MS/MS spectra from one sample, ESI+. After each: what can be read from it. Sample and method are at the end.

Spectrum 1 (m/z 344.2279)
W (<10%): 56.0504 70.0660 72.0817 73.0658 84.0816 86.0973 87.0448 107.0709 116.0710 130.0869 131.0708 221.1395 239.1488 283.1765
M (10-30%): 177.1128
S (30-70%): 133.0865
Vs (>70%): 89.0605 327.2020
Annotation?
Best structure, with high confidence: heptaethylene glycol, OCCOCCOCCOCCOCCOCCOCCO (C14H30O8, [M+NH4]+). Class: Organooxygen compounds. Retention time: 2.2 min.
Peak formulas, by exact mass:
- 327.2020 C14H31O8+ (loss of NH3)
- 283.1765 C12H27O7+ from *OCCOCCOCCOCCOCCOCCO
- 177.1128 C8H17O4+ from *CCOCCOCCOCCO
- 133.0865 C6H13O3+ from *CCOCCOCCO
- 89.0605 C4H9O2+ from *CCOCCO
Structure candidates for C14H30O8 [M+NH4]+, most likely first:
- heptaethylene glycol, OCCOCCOCCOCCOCCOCCOCCO, p=96%
- not listed, p=4%

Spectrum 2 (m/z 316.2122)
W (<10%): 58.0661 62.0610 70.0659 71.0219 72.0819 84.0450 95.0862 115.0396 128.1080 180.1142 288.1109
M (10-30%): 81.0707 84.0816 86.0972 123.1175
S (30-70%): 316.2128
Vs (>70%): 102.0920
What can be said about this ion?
Likely formula C16H29NO5 ([M+H]+, ion C16H30NO5+). Class: Fatty Acyls. Retention time: 2.2 min.
Peak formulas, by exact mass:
- 316.2128 precursor
- 123.1175 C9H15+ (loss of C7H15NO5)
- 115.0396 C5H7O3+
- 102.0920 C5H12NO+
- 86.0972 C5H12N+
- 84.0816 C5H10N+
- 81.0707 C6H9+
- 70.0659 C4H8N+
- 62.0610 C2H8NO+
Structure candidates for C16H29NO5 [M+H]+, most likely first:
- COC(=O)CCC(=O)OCCN1C(C)(C)CC(O)CC1(C)C, p=10%
- CC1(C)CC(OC(=O)CCCC(=O)O)CC(C)(C)N1CCO (in silico), p=4%
- COC(=O)CCC(=O)OC1CC(C)(C)N(CCO)C(C)(C)C1 (in silico), p=4%
- not listed, p=82%

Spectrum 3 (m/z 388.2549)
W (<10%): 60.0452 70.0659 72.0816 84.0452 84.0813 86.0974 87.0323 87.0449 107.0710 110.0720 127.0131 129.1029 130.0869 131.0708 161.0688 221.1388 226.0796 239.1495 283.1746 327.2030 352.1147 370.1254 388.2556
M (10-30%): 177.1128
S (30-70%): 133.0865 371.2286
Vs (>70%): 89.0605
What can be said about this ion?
Best structure, with high confidence: Octaethylene glycol, OCCOCCOCCOCCOCCOCCOCCOCCO (C16H34O9, [M+NH4]+). Retention time: 2.2 min.
Peak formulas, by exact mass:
- 388.2556 precursor
- 371.2286 C16H35O9+ (loss of NH3)
- 177.1128 C8H17O4+ from *CCOCCOCCOCCO
- 133.0865 C6H13O3+ from *CCOCCOCCO
- 89.0605 C4H9O2+ from *CCOCCO
- 87.0449 C4H7O2+
Structure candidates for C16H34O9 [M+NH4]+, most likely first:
- Octaethylene glycol, OCCOCCOCCOCCOCCOCCOCCOCCO, p=90%
- not listed, p=10%

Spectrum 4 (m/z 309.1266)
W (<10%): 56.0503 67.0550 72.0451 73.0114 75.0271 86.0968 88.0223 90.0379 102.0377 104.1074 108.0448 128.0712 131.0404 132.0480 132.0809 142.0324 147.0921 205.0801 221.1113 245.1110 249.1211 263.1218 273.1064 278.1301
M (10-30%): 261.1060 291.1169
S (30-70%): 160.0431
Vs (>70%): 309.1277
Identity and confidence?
Tentative composition C15H21N2O3S+. Retention time: 2.3 min.
Peak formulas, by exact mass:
- 309.1277 precursor
- 291.1169 C15H19N2O2S+ (loss of H2O)
- 273.1064 C15H17N2OS+ (loss of 2 H2O)
- 261.1060 C14H17N2OS+ (loss of CH4O2)
- 221.1113 C12H17N2S+ (loss of C3H4O3)
- 160.0431 C6H10NO2S+ (loss of C9H11NO)
- 102.0377 C4H8NS+
- 90.0379 C3H8NS+
- 88.0223 C3H6NS+

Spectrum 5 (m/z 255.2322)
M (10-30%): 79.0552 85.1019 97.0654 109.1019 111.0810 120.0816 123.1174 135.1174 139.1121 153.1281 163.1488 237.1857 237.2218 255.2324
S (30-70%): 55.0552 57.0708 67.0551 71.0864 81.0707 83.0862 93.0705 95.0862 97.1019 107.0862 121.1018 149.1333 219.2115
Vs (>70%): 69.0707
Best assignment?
Neutral formula C16H32O3 ([M+H-H2O]+); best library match 16-hydroxypalmitic acid, SMILES O=C(O)CCCCCCCCCCCCCCCO. Chain isomers are possible. Retention time: 2.3 min.
Peak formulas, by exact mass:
- 255.2324 precursor
- 237.2218 C16H29O+ (loss of H2O)
- 219.2115 C16H27+ (loss of 2 H2O)
- 153.1281 C10H17O+ (loss of C6H14O)
- 139.1121 C9H15O+ (loss of C7H16O)
- 135.1174 C10H15+ (loss of C6H16O2)
- 123.1174 C9H15+ (loss of C7H16O2)
- 121.1018 C9H13+ (loss of C7H18O2)
- 111.0810 C7H11O+ (loss of C9H20O)
- 109.1019 C8H13+ (loss of C8H18O2)
- 107.0862 C8H11+ (loss of C8H20O2)
- 97.1019 C7H13+ (loss of C9H18O2)
- 97.0654 C6H9O+ (loss of C10H22O)
- 95.0862 C7H11+ (loss of C9H20O2)
- 93.0705 C7H9+ (loss of C9H22O2)
- 85.1019 C6H13+ (loss of C10H18O2)
- 83.0862 C6H11+ (loss of C10H20O2)
- 81.0707 C6H9+ (loss of C10H22O2)
- 79.0552 C6H7+ (loss of C10H24O2)
- 71.0864 C5H11+ (loss of C11H20O2)
- 69.0707 C5H9+ (loss of C11H22O2)
- 67.0551 C5H7+ (loss of C11H24O2)
- 57.0708 C4H9+ (loss of C12H22O2)
- 55.0552 C4H7+

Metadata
Mass spectrometer: Q Exactive Plus
Method: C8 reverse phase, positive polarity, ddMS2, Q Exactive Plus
Run type: pooled QC
Dataset: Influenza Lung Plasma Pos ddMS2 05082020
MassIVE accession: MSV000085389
